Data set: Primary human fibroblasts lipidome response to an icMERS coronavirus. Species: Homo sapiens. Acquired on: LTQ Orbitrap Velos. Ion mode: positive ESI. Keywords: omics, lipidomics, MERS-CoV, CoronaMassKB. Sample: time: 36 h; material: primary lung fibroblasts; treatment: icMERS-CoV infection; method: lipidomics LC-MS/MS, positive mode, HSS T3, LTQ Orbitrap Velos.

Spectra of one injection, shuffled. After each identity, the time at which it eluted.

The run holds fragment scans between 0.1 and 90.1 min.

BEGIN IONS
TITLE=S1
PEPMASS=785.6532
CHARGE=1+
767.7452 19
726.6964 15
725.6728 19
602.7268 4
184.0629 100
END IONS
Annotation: Lipid SM 40:2;O2 (C45H89N2O6P, [M+H]+); chains and positions are not fixed. Retention 60.9 min.
Peaks: 184.0629 = C11H8N2O+•

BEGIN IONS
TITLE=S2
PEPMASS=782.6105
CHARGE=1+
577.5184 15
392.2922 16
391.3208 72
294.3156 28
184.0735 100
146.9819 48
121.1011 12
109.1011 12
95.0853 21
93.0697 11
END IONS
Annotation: Composition C45H85NO7P+; not identified further. Class: Glycerophospholipids. Retention 62.8 min.
Peaks: 93.0697 = C7H9+; 95.0853 = C7H11+; 109.1011 = C8H13+; 121.1011 = C9H13+; 184.0735 = C5H15NO4P+; 294.3156 = C20H40N+; 391.3208 = C25H43O3+; 392.2922 = C20H43NO4P+; 577.5184 = C37H69O4+

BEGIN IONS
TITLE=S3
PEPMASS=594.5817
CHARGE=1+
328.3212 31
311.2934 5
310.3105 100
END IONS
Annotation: Likely formula C38H75NO3 ([M+H]+, ion C38H76NO3+). Class: Fatty Acyls. Retention 63.9 min.
Candidates for C38H75NO3 [M+H]+, with the chance of each: 2-(octadecanoylamino)ethyl octadecanoate, CCCCCCCCCCCCCCCCCC(=O)NCCOC(=O)CCCCCCCCCCCCCCCCC: 0.18; N-(2-hydroxyethyl)-N-octadecanoyloctadecanamide, CCCCCCCCCCCCCCCCCC(=O)N(CCO)C(=O)CCCCCCCCCCCCCCCCC: 0.03; something else: 0.79
Peaks: 310.3105 = C20H40NO+; 311.2934 = C20H39O2+; 328.3212 = C20H42NO2+

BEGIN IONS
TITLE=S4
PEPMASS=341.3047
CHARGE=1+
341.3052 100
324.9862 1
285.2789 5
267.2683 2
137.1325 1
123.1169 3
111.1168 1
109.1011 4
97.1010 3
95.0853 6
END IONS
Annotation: Composition C21H41O3+; not identified further. Class: Glycerolipids. Retention 61.9 min.
Peaks: 95.0853 = C7H11+; 97.1010 = C7H13+; 109.1011 = C8H13+; 111.1168 = C8H15+; 123.1169 = C9H15+; 137.1325 = C10H17+; 267.2683 = C18H35O+ loss of C3H6O2; 285.2789 = C18H37O2+ loss of C3H4O; 341.3052 = C21H41O3+ precursor

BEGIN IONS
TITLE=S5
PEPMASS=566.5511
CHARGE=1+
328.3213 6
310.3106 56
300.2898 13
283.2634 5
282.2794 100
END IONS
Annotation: Likely formula C36H71NO3 ([M+H]+, ion C36H72NO3+). Retention 61.7 min.
Candidates for C36H71NO3 [M+H]+, with the chance of each: N-hexadecanoyl-N-(2-hydroxyethyl)octadecanamide, CCCCCCCCCCCCCCCCCC(=O)N(CCO)C(=O)CCCCCCCCCCCCCCC: 0.06; CCCCCCCCCCCCCCCCCC(=O)NCCOC(=O)CCCCCCCCCCCCCCC (in silico): 0.03; CCCCCCCCCCCCCCCCCC(=O)OCCNC(=O)CCCCCCCCCCCCCCC (in silico): 0.03; something else: 0.88
Peaks: 282.2794 = C18H36NO+; 283.2634 = C18H35O2+; 300.2898 = C18H38NO2+; 310.3106 = C20H40NO+; 328.3213 = C20H42NO2+

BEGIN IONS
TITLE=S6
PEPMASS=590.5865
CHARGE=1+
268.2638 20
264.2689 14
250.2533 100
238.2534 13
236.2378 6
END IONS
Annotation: Composition C39H76NO2+; not identified further. Class: Sphingolipids. Retention 62.9 min.
Peaks: 236.2378 = C16H30N+; 238.2534 = C16H32N+; 250.2533 = C17H32N+; 264.2689 = C18H34N+; 268.2638 = C17H34NO+

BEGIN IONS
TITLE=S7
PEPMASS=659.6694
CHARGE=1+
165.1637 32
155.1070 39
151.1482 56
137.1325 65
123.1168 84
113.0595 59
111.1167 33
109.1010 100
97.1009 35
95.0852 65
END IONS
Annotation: Formula only (level 4): ion C45H87O2+; adduct uncertain. Retention 68.1 min.
Peaks: 95.0852 = C7H11+; 97.1009 = C7H13+; 109.1010 = C8H13+; 111.1167 = C8H15+; 113.0595 = C6H9O2+; 123.1168 = C9H15+; 137.1325 = C10H17+; 151.1482 = C11H19+; 155.1070 = C9H15O2+; 165.1637 = C12H21+

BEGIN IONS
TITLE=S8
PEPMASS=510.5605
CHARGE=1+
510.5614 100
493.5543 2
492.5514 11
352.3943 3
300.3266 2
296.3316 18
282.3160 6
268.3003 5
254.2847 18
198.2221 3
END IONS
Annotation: Likely formula C34H71NO ([M+H]+, ion C34H72NO+). Class: Organonitrogen compounds. Retention 66.5 min.
Peaks: 198.2221 = C13H28N+; 254.2847 = C17H36N+; 268.3003 = C18H38N+; 282.3160 = C19H40N+; 296.3316 = C20H42N+; 300.3266 = C19H42NO+; 352.3943 = C24H50N+; 492.5514 = C34H70N+ loss of H2O; 510.5614 = C34H72NO+ precursor

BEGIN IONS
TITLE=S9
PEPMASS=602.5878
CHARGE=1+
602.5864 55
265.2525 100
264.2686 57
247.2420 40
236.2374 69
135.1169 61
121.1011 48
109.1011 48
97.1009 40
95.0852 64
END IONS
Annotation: Lipid: Cer 40:2;O2 (C40H77NO3, [M+H-H2O]+). Retention 61.8 min.
Peaks: 95.0852 = C7H11+; 97.1009 = C7H13+; 109.1011 = C8H13+; 121.1011 = C9H13+; 135.1169 = C10H15+; 236.2374 = C16H30N+; 247.2420 = C18H31+; 264.2686 = C18H34N+; 265.2525 = C18H33O+; 602.5864 = C40H76NO2+ precursor

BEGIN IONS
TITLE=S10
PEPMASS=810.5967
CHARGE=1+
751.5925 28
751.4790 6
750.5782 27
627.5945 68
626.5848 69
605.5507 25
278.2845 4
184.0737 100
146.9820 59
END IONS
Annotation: Likely formula C46H84NO8P ([M+H]+, ion C46H85NO8P+). Class: Glycerophospholipids. Retention 64.0 min.
Peaks: 184.0737 = C5H15NO4P+; 605.5507 = C39H73O4+; 750.5782 = C44H81NO6P+ loss of C2H4O2

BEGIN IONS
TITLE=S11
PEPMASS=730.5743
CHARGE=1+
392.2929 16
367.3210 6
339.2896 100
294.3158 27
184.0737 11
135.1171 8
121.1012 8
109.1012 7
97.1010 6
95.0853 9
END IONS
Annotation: Composition C41H81NO7P+; not identified further. Class: Glycerophospholipids. Retention 61.3 min.
Peaks: 95.0853 = C7H11+; 97.1010 = C7H13+; 109.1012 = C8H13+; 121.1012 = C9H13+; 135.1171 = C10H15+; 184.0737 = C5H15NO4P+; 294.3158 = C20H40N+; 339.2896 = C21H39O3+; 367.3210 = C23H43O3+; 392.2929 = C20H43NO4P+
